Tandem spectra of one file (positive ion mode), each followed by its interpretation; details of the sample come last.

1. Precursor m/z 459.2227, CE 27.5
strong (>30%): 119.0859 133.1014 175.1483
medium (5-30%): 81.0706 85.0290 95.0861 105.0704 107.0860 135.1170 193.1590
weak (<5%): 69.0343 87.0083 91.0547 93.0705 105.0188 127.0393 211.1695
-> Ion formula C22H35O10+; adduct and structure open.
Peaks: 211.1695 C13H23O2+ | 193.1590 C13H21O+ | 175.1483 C13H19+ | 135.1170 C10H15+ | 133.1014 C10H13+ | 127.0393 C6H7O3+ | 119.0859 C9H11+ | 107.0860 C8H11+ | 105.0704 C8H9+ | 95.0861 C7H11+ | 93.0705 C7H9+ | 85.0290 C4H5O2+ | 81.0706 C6H9+

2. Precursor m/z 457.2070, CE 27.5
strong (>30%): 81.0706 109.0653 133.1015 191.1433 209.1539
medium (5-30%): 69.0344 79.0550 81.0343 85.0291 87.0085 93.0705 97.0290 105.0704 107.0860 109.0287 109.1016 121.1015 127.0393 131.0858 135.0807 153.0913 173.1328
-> Ion formula C22H33O10+; adduct and structure open.
Peaks: 209.1539 C13H21O2+ | 191.1433 C13H19O+ | 173.1328 C13H17+ | 153.0913 C9H13O2+ | 135.0807 C9H11O+ | 133.1015 C10H13+ | 131.0858 C10H11+ | 127.0393 C6H7O3+ | 121.1015 C9H13+ | 109.1016 C8H13+ | 109.0653 C7H9O+ | 109.0287 C6H5O2+ | 107.0860 C8H11+ | 105.0704 C8H9+ | 97.0290 C5H5O2+ | 93.0705 C7H9+ | 87.0085 C3H3O3+ | 85.0291 C4H5O2+ | 81.0706 C6H9+ | 81.0343 C5H5O+ | 79.0550 C6H7+ | 69.0344 C4H5O+

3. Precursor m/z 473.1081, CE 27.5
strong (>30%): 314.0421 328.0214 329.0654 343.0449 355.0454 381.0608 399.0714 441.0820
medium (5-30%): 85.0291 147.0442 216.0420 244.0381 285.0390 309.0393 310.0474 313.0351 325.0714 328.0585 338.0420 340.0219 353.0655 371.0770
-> Ion formula C23H21O11+; adduct and structure open. Likely class: Naphthacenes.
Peaks: 441.0820 C22H17O10+ (loss of CH4O) | 399.0714 C20H15O9+ (loss of C3H6O2) | 381.0608 C20H13O8+ (loss of C3H8O3) | 371.0770 C19H15O8+ | 355.0454 C18H11O8+ | 353.0655 C19H13O7+ | 343.0449 C17H11O8+ | 338.0420 C18H10O7+• | 329.0654 C17H13O7+ | 328.0585 C17H12O7+• | 325.0714 C18H13O6+ | 314.0421 C16H10O7+• | 313.0351 C16H9O7+ | 310.0474 C17H10O6+• | 309.0393 C17H9O6+ | 285.0390 C15H9O6+ | 216.0420 C12H8O4+• | 147.0442 C9H7O2+ | 85.0291 C4H5O2+

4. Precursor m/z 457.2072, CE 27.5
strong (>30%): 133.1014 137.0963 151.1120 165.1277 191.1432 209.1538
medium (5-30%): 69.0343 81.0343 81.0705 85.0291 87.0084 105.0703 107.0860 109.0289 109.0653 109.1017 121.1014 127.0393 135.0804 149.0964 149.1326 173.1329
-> Ion formula C22H33O10+; adduct and structure open. Likely class: Fatty Acyls.
Peaks: 209.1538 C13H21O2+ | 191.1432 C13H19O+ | 173.1329 C13H17+ | 165.1277 C11H17O+ | 151.1120 C10H15O+ | 149.1326 C11H17+ | 149.0964 C10H13O+ | 137.0963 C9H13O+ | 135.0804 C9H11O+ | 133.1014 C10H13+ | 127.0393 C6H7O3+ | 121.1014 C9H13+ | 109.1017 C8H13+ | 109.0653 C7H9O+ | 109.0289 C6H5O2+ | 107.0860 C8H11+ | 105.0703 C8H9+ | 87.0084 C3H3O3+ | 85.0291 C4H5O2+ | 81.0705 C6H9+ | 81.0343 C5H5O+ | 69.0343 C4H5O+

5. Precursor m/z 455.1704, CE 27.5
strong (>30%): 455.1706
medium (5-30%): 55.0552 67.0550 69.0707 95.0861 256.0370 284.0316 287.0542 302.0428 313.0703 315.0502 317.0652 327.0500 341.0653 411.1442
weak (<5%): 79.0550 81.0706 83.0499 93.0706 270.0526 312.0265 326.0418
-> C25H27O8+ fits the precursor and fragments; [M+H]+ of C25H26O8. Structure not assigned.
Peaks: 455.1706 C25H27O8+ (precursor) | 411.1442 C23H23O7+ (loss of C2H4O) | 341.0653 C18H13O7+ | 327.0500 C17H11O7+ | 326.0418 C17H10O7+• | 317.0652 C16H13O7+ | 315.0502 C16H11O7+ | 313.0703 C17H13O6+ | 302.0428 C15H10O7+• | 284.0316 C15H8O6+• | 270.0526 C15H10O5+• | 256.0370 C14H8O5+• | 95.0861 C7H11+ | 93.0706 C7H9+ | 83.0499 C5H7O+ | 81.0706 C6H9+ | 79.0550 C6H7+ | 69.0707 C5H9+ | 67.0550 C5H7+ | 55.0552 C4H7+

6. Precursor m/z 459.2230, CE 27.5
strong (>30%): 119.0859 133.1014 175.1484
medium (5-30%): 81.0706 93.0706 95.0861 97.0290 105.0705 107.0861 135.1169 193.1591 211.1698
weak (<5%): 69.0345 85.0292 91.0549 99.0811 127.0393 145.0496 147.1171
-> Ion formula C22H35O10+; adduct and structure open.
Peaks: 211.1698 C13H23O2+ | 193.1591 C13H21O+ | 175.1484 C13H19+ | 135.1169 C10H15+ | 133.1014 C10H13+ | 127.0393 C6H7O3+ | 119.0859 C9H11+ | 107.0861 C8H11+ | 105.0705 C8H9+ | 99.0811 C6H11O+ | 97.0290 C5H5O2+ | 95.0861 C7H11+ | 93.0706 C7H9+ | 91.0549 C7H7+ | 85.0292 C4H5O2+ | 81.0706 C6H9+

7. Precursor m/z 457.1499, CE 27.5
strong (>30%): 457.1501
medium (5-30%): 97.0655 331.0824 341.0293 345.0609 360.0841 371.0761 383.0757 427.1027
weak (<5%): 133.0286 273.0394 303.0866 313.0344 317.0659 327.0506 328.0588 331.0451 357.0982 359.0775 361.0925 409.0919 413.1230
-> Ion formula probably C24H25O9+.
Peaks: 457.1501 C24H25O9+ (precursor) | 427.1027 C22H19O9+ (loss of C2H6) | 413.1230 C22H21O8+ (loss of C2H4O) | 409.0919 C22H17O8+ (loss of C2H8O) | 383.0757 C20H15O8+ (loss of C4H10O) | 371.0761 C19H15O8+ (loss of C5H10O) | 361.0925 C18H17O8+ (loss of C6H8O) | 360.0841 C18H16O8+• | 359.0775 C18H15O8+ (loss of C6H10O) | 357.0982 C19H17O7+ | 345.0609 C17H13O8+ | 341.0293 C17H9O8+ | 331.0824 C17H15O7+ | 331.0451 C16H11O8+ | 328.0588 C17H12O7+• | 327.0506 C17H11O7+ | 317.0659 C16H13O7+ | 313.0344 C16H9O7+ | 303.0866 C16H15O6+ | 273.0394 C14H9O6+ | 133.0286 C8H5O2+ | 97.0655 C6H9O+
Ranked candidates for C24H24O9 [M+H]+: 14% COc1c(OC=CC(C)C)c(OC)c2oc(-c3ccc4c(c3)OCO4)c(OC)c(=O)c2c1O | 86% other

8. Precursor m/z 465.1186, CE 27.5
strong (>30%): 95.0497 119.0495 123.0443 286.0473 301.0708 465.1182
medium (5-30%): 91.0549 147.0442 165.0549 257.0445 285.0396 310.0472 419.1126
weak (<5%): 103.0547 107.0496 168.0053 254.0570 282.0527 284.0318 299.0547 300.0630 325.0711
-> Likely formula C25H20O9 ([M+H]+, ion C25H21O9+).
Peaks: 465.1182 C25H21O9+ (precursor) | 419.1126 C24H19O7+ (loss of CH2O2) | 325.0711 C18H13O6+ | 301.0708 C16H13O6+ | 299.0547 C16H11O6+ | 286.0473 C15H10O6+• | 285.0396 C15H9O6+ | 257.0445 C14H9O5+ | 165.0549 C9H9O3+ | 147.0442 C9H7O2+ | 123.0443 C7H7O2+ | 119.0495 C8H7O+ | 107.0496 C7H7O+ | 103.0547 C8H7+ | 95.0497 C6H7O+ | 91.0549 C7H7+

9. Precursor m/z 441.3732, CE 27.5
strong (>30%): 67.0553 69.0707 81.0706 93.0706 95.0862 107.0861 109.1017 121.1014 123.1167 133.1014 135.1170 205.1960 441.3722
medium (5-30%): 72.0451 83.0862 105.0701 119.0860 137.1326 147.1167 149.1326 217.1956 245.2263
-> Ion formula C30H49O2+; adduct and structure open.
Peaks: 441.3722 C30H49O2+ (precursor) | 245.2263 C18H29+ | 217.1956 C16H25+ | 205.1960 C15H25+ | 149.1326 C11H17+ | 147.1167 C11H15+ | 137.1326 C10H17+ | 135.1170 C10H15+ | 133.1014 C10H13+ | 123.1167 C9H15+ | 121.1014 C9H13+ | 119.0860 C9H11+ | 109.1017 C8H13+ | 107.0861 C8H11+ | 105.0701 C8H9+ | 95.0862 C7H11+ | 93.0706 C7H9+ | 83.0862 C6H11+ | 81.0706 C6H9+ | 69.0707 C5H9+ | 67.0553 C5H7+

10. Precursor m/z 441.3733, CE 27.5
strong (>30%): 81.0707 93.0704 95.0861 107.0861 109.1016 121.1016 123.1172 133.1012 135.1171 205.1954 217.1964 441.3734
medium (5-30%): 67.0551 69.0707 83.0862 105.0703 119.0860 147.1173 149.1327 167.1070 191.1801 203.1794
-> Ion formula C30H49O2+; adduct and structure open. Likely class: Prenol lipids.
Peaks: 441.3734 C30H49O2+ (precursor) | 217.1964 C16H25+ | 205.1954 C15H25+ | 203.1794 C15H23+ | 191.1801 C14H23+ | 167.1070 C10H15O2+ | 149.1327 C11H17+ | 147.1173 C11H15+ | 135.1171 C10H15+ | 133.1012 C10H13+ | 123.1172 C9H15+ | 121.1016 C9H13+ | 119.0860 C9H11+ | 109.1016 C8H13+ | 107.0861 C8H11+ | 105.0703 C8H9+ | 95.0861 C7H11+ | 93.0704 C7H9+ | 83.0862 C6H11+ | 81.0707 C6H9+ | 69.0707 C5H9+ | 67.0551 C5H7+

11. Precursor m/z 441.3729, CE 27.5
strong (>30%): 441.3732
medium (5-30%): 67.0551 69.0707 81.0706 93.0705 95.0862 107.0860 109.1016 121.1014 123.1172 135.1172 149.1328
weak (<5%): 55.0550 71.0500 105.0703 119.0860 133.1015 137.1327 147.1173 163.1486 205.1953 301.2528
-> Likely formula C30H48O2 ([M+H]+, ion C30H49O2+). Likely class: Prenol lipids.
Peaks: 441.3732 C30H49O2+ (precursor) | 301.2528 C21H33O+ | 205.1953 C15H25+ | 163.1486 C12H19+ | 149.1328 C11H17+ | 147.1173 C11H15+ | 137.1327 C10H17+ | 135.1172 C10H15+ | 133.1015 C10H13+ | 123.1172 C9H15+ | 121.1014 C9H13+ | 119.0860 C9H11+ | 109.1016 C8H13+ | 107.0860 C8H11+ | 105.0703 C8H9+ | 95.0862 C7H11+ | 93.0705 C7H9+ | 81.0706 C6H9+ | 71.0500 C4H7O+ | 69.0707 C5H9+ | 67.0551 C5H7+ | 55.0550 C4H7+
Ranked candidates for C30H48O2 [M+H]+: 8% allobetulone, CC1(C)CCC23CCC4(C)C(CCC5C6(C)CCC(=O)C(C)(C)C6CCC54C)C2C1OC3 | 6% Canophyllal, CC1C(=O)CCC2C1(C)CCC1C2(C)CCC2(C)C3CC(C)(C)CCC3(C=O)CCC12C | 86% other

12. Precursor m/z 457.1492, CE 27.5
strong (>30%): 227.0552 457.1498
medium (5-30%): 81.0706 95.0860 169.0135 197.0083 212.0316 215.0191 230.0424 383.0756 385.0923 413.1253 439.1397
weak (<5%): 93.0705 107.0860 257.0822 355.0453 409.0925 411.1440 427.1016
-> Ion formula C24H25O9+; adduct and structure open.
Peaks: 457.1498 C24H25O9+ (precursor) | 439.1397 C24H23O8+ (loss of H2O) | 427.1016 C22H19O9+ (loss of C2H6) | 413.1253 C22H21O8+ (loss of C2H4O) | 411.1440 C23H23O7+ (loss of CH2O2) | 385.0923 C20H17O8+ (loss of C4H8O) | 383.0756 C20H15O8+ (loss of C4H10O) | 355.0453 C18H11O8+ | 257.0822 C15H13O4+ | 230.0424 C9H10O7+• | 227.0552 C10H11O6+ | 215.0191 C8H7O7+ | 212.0316 C9H8O6+• | 197.0083 C8H5O6+ | 169.0135 C7H5O5+ | 95.0860 C7H11+ | 81.0706 C6H9+

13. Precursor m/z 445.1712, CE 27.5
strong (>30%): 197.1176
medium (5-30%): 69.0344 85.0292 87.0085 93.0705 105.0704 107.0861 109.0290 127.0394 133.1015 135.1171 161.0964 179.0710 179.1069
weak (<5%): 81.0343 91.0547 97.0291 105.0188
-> Likely formula C20H28O11 ([M+H]+, ion C20H29O11+).
Peaks: 197.1176 C11H17O3+ | 179.1069 C11H15O2+ | 179.0710 C10H11O3+ | 161.0964 C11H13O+ | 135.1171 C10H15+ | 133.1015 C10H13+ | 127.0394 C6H7O3+ | 109.0290 C6H5O2+ | 107.0861 C8H11+ | 105.0704 C8H9+ | 105.0188 C3H5O4+ | 93.0705 C7H9+ | 87.0085 C3H3O3+ | 85.0292 C4H5O2+ | 81.0343 C5H5O+ | 69.0344 C4H5O+
Ranked candidates for C20H28O11 [M+H]+: 11% CC1(C)CC(OC2OC(COC(=O)CC(=O)O)C(O)C(O)C2O)CC2(C)OC(=O)C=C12 (in silico) | 89% other

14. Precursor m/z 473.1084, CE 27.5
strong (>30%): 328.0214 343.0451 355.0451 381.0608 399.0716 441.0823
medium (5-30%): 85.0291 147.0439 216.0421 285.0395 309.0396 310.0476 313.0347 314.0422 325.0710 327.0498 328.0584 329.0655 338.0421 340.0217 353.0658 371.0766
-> Ion formula C23H21O11+; adduct and structure open. Likely class: Naphthacenes.
Peaks: 441.0823 C22H17O10+ (loss of CH4O) | 399.0716 C20H15O9+ (loss of C3H6O2) | 381.0608 C20H13O8+ (loss of C3H8O3) | 371.0766 C19H15O8+ | 355.0451 C18H11O8+ | 353.0658 C19H13O7+ | 343.0451 C17H11O8+ | 329.0655 C17H13O7+ | 328.0584 C17H12O7+• | 327.0498 C17H11O7+ | 325.0710 C18H13O6+ | 314.0422 C16H10O7+• | 313.0347 C16H9O7+ | 309.0396 C17H9O6+ | 285.0395 C15H9O6+ | 216.0421 C12H8O4+• | 147.0439 C9H7O2+ | 85.0291 C4H5O2+

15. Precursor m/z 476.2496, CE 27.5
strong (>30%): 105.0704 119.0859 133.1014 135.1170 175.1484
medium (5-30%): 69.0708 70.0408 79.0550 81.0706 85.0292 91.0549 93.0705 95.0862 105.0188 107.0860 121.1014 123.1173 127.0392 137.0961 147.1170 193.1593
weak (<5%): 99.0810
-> Likely formula C22H34O10 ([M+NH4]+, ion C22H38NO10+).
Peaks: 193.1593 C13H21O+ | 175.1484 C13H19+ | 147.1170 C11H15+ | 137.0961 C9H13O+ | 135.1170 C10H15+ | 133.1014 C10H13+ | 127.0392 C6H7O3+ | 123.1173 C9H15+ | 121.1014 C9H13+ | 119.0859 C9H11+ | 107.0860 C8H11+ | 105.0704 C8H9+ | 105.0188 C3H5O4+ | 99.0810 C6H11O+ | 95.0862 C7H11+ | 93.0705 C7H9+ | 91.0549 C7H7+ | 85.0292 C4H5O2+ | 81.0706 C6H9+ | 79.0550 C6H7+ | 69.0708 C5H9+

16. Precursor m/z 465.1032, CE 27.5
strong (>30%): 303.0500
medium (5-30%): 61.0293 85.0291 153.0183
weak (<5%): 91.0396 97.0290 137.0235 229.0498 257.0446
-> Level 2: Hyperoside | C21H20O12 | [M+H]+ | c1(O)ccc(-c2oc3cc(O)cc(O)c3c(=O)c2OC2OC(CO)C(O)C(O)C2O)cc1O Alternative with the same formula: Isoquercitroside (O=c1c(OC2OC(C(O)CO)C(O)C2O)c(-c2ccc(O)c(O)c2)oc2cc(O)cc(O)c12).
Peaks: 303.0500 C15H11O7+ | 257.0446 C14H9O5+ | 229.0498 C13H9O4+ | 153.0183 C7H5O4+ | 137.0235 C7H5O3+ | 97.0290 C5H5O2+ | 91.0396 C3H7O3+ | 85.0291 C4H5O2+ | 61.0293 C2H5O2+

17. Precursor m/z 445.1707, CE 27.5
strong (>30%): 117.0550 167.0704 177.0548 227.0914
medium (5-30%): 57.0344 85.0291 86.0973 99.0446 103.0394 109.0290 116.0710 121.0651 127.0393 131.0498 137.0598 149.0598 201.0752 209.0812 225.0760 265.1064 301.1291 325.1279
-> Likely formula C20H28O11 ([M+H]+, ion C20H29O11+).
Peaks: 325.1279 C16H21O7+ | 301.1291 C14H21O7+ | 227.0914 C11H15O5+ | 225.0760 C11H13O5+ | 209.0812 C11H13O4+ | 201.0752 C9H13O5+ | 177.0548 C10H9O3+ | 167.0704 C9H11O3+ | 149.0598 C9H9O2+ | 137.0598 C8H9O2+ | 131.0498 C9H7O+ | 127.0393 C6H7O3+ | 121.0651 C8H9O+ | 117.0550 C5H9O3+ | 109.0290 C6H5O2+ | 103.0394 C4H7O3+ | 99.0446 C5H7O2+ | 85.0291 C4H5O2+ | 57.0344 C3H5O+

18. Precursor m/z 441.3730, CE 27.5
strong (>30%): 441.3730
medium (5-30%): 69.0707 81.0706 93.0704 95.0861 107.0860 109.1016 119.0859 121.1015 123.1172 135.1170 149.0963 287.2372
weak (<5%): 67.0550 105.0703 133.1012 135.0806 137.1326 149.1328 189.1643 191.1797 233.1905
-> Likely formula C30H48O2 ([M+H]+, ion C30H49O2+).
Peaks: 441.3730 C30H49O2+ (precursor) | 287.2372 C20H31O+ | 233.1905 C16H25O+ | 191.1797 C14H23+ | 189.1643 C14H21+ | 149.1328 C11H17+ | 149.0963 C10H13O+ | 137.1326 C10H17+ | 135.1170 C10H15+ | 135.0806 C9H11O+ | 133.1012 C10H13+ | 123.1172 C9H15+ | 121.1015 C9H13+ | 119.0859 C9H11+ | 109.1016 C8H13+ | 107.0860 C8H11+ | 105.0703 C8H9+ | 95.0861 C7H11+ | 93.0704 C7H9+ | 81.0706 C6H9+ | 69.0707 C5H9+ | 67.0550 C5H7+
Ranked candidates for C30H48O2 [M+H]+: 8% allobetulone, CC1(C)CCC23CCC4(C)C(CCC5C6(C)CCC(=O)C(C)(C)C6CCC54C)C2C1OC3 | 6% Canophyllal, CC1C(=O)CCC2C1(C)CCC1C2(C)CCC2(C)C3CC(C)(C)CCC3(C=O)CCC12C | 86% other

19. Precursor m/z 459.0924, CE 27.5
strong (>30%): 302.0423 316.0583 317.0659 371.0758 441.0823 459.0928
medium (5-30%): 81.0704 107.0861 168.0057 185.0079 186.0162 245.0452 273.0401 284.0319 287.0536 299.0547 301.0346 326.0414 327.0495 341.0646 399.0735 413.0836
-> Ion formula C22H19O11+; adduct and structure open.
Peaks: 459.0928 C22H19O11+ (precursor) | 441.0823 C22H17O10+ (loss of H2O) | 371.0758 C19H15O8+ (loss of C3H4O3) | 327.0495 C17H11O7+ | 317.0659 C16H13O7+ | 316.0583 C16H12O7+• | 302.0423 C15H10O7+• | 301.0346 C15H9O7+ | 299.0547 C16H11O6+ | 273.0401 C14H9O6+ | 245.0452 C13H9O5+ | 185.0079 C7H5O6+ | 168.0057 C7H4O5+• | 107.0861 C8H11+ | 81.0704 C6H9+

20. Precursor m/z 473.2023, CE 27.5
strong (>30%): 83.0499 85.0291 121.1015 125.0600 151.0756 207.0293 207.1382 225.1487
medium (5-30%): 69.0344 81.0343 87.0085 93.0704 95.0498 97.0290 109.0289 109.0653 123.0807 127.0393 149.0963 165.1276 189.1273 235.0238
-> Ion formula C22H33O11+; adduct and structure open.
Peaks: 235.0238 C11H7O6+ | 225.1487 C13H21O3+ | 207.1382 C13H19O2+ | 207.0293 C10H7O5+ | 189.1273 C13H17O+ | 165.1276 C11H17O+ | 151.0756 C9H11O2+ | 149.0963 C10H13O+ | 127.0393 C6H7O3+ | 125.0600 C7H9O2+ | 123.0807 C8H11O+ | 121.1015 C9H13+ | 109.0653 C7H9O+ | 109.0289 C6H5O2+ | 97.0290 C5H5O2+ | 95.0498 C6H7O+ | 93.0704 C7H9+ | 87.0085 C3H3O3+ | 85.0291 C4H5O2+ | 83.0499 C5H7O+ | 81.0343 C5H5O+ | 69.0344 C4H5O+

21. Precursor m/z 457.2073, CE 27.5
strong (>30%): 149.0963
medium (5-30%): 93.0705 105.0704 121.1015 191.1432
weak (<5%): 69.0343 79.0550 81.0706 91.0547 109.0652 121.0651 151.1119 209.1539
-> Ion formula probably C22H33O10+.
Peaks: 209.1539 C13H21O2+ | 191.1432 C13H19O+ | 151.1119 C10H15O+ | 149.0963 C10H13O+ | 121.1015 C9H13+ | 109.0652 C7H9O+ | 105.0704 C8H9+ | 93.0705 C7H9+ | 81.0706 C6H9+ | 79.0550 C6H7+

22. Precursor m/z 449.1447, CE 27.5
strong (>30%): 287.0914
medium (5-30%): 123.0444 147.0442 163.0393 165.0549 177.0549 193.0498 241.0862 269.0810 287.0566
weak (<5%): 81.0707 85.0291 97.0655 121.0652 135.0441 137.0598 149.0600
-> Likely formula C22H24O10 ([M+H]+, ion C22H25O10+).
Peaks: 287.0914 C16H15O5+ | 287.0566 C15H11O6+ | 269.0810 C16H13O4+ | 241.0862 C15H13O3+ | 193.0498 C10H9O4+ | 177.0549 C10H9O3+ | 165.0549 C9H9O3+ | 163.0393 C9H7O3+ | 149.0600 C9H9O2+ | 147.0442 C9H7O2+ | 123.0444 C7H7O2+

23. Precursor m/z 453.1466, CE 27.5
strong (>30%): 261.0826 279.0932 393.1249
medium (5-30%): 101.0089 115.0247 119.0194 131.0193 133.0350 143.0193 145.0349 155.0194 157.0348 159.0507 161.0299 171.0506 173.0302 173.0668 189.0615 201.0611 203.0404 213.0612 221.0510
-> No confident match or formula.

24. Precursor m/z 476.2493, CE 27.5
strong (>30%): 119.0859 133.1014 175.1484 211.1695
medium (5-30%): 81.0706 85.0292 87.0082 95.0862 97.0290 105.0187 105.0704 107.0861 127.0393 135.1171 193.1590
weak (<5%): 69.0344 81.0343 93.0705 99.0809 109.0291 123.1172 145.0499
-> Likely formula C22H34O10 ([M+NH4]+, ion C22H38NO10+).
Peaks: 211.1695 C13H23O2+ | 193.1590 C13H21O+ | 175.1484 C13H19+ | 145.0499 C6H9O4+ | 135.1171 C10H15+ | 133.1014 C10H13+ | 127.0393 C6H7O3+ | 123.1172 C9H15+ | 119.0859 C9H11+ | 107.0861 C8H11+ | 105.0704 C8H9+ | 105.0187 C3H5O4+ | 97.0290 C5H5O2+ | 95.0862 C7H11+ | 93.0705 C7H9+ | 87.0082 C3H3O3+ | 85.0292 C4H5O2+ | 81.0706 C6H9+ | 81.0343 C5H5O+ | 69.0344 C4H5O+

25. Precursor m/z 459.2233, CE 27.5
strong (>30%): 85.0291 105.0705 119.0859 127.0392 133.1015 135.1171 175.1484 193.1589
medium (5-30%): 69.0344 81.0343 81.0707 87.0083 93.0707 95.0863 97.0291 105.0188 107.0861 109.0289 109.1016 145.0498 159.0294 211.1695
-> Ion formula C22H35O10+; adduct and structure open.
Peaks: 211.1695 C13H23O2+ | 193.1589 C13H21O+ | 175.1484 C13H19+ | 159.0294 C6H7O5+ | 145.0498 C6H9O4+ | 135.1171 C10H15+ | 133.1015 C10H13+ | 127.0392 C6H7O3+ | 119.0859 C9H11+ | 109.1016 C8H13+ | 109.0289 C6H5O2+ | 107.0861 C8H11+ | 105.0705 C8H9+ | 105.0188 C3H5O4+ | 97.0291 C5H5O2+ | 95.0863 C7H11+ | 93.0707 C7H9+ | 87.0083 C3H3O3+ | 85.0291 C4H5O2+ | 81.0707 C6H9+ | 81.0343 C5H5O+ | 69.0344 C4H5O+
